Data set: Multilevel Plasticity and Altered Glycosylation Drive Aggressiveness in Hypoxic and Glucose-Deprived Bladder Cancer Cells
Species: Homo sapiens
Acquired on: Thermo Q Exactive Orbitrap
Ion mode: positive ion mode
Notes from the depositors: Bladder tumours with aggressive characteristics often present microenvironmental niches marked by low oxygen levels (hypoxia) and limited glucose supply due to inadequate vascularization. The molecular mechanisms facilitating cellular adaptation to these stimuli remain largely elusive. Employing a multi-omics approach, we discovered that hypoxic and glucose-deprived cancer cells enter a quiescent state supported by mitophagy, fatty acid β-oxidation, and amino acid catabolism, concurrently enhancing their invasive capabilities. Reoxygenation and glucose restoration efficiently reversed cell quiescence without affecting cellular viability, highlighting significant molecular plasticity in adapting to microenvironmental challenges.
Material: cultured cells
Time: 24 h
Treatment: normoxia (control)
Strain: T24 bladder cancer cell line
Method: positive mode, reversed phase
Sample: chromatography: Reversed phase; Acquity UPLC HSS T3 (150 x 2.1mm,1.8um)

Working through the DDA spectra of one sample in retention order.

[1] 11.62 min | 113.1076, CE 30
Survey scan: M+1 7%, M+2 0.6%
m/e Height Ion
58.0660 999 C3H8N+ (C3H5N lost)
113.1078 659 precursor
79.0549 330
96.0812 235 C6H10N+ (NH3 lost)
85.0768 168 C4H9N2+ (C2H4 lost)
69.0707 155 C5H9+ (CH4N2 lost)
72.0815 111 C4H10N+ (C2H3N lost)
97.0652 55
ID: Likely formula C6H12N2 ([M+H]+, ion C6H13N2+).

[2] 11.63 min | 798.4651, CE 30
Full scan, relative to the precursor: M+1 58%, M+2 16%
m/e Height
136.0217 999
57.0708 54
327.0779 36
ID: No confident match or formula.

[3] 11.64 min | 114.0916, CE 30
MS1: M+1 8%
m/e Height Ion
114.0918 999 precursor
79.0550 114 C6H7+ (H2O + NH3 lost)
96.0813 78 C6H10N+ (H2O lost)
69.0707 77 C5H9+ (CH3NO lost)
97.0653 30 C6H9O+ (NH3 lost)
72.0816 29 C4H10N+ (C2H2O lost)
58.0660 22
68.0505 7 C4H6N+ (C2H6O lost)
71.0862 6 C5H11+ (HNCO lost)
70.0661 6
ID: [M+H]+, C6H11NO, O=C1CCCCCN1, Caprolactam [level 2] The isomer Cyclohexanone oxime (ON=C1CCCCC1) fits about as well.

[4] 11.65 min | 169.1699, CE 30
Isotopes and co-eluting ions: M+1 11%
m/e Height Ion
86.0972 999 C5H12N+ (C5H9N lost)
169.1709 280 precursor
165.0625 261
57.0705 194 C4H9+
ID: The ion is C10H21N2+.

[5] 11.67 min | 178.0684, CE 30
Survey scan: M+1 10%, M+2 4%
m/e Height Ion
178.0687 999 precursor
163.0452 205 C9H9NS+•
136.0216 124 C7H6NS+ (C3H6 lost)
121.0851 33
165.0662 26
162.0380 24 C9H8NS+ (CH4 lost)
69.9497 16
94.9043 15
ID: The ion is C10H12NS+.

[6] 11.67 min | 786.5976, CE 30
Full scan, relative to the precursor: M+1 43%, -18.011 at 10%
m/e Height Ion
184.0735 999 C5H15NO4P+
86.0971 459 C5H12N+
125.0001 248 C2H6O4P+
60.0816 88 C3H10N+
ID: PC 36:2, C44H84NO8P, [M+H]+; phosphatidylcholine by its class-specific fragments.

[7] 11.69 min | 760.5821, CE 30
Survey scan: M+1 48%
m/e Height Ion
184.0736 999 C5H15NO4P+
86.0971 421 C5H12N+
125.0001 197 C2H6O4P+
60.0817 79 C3H10N+
ID: Level 3: PC 34:1 | C42H82NO8P | [M+H]+.

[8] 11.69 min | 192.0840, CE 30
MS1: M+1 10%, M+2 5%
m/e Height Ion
192.0843 999 precursor
163.0453 132 C9H9NS+•
149.0297 118 C8H7NS+•
150.0372 104 C8H8NS+ (C3H6 lost)
165.0639 30
165.0526 24
94.8866 19
ID: The ion is C11H14NS+.
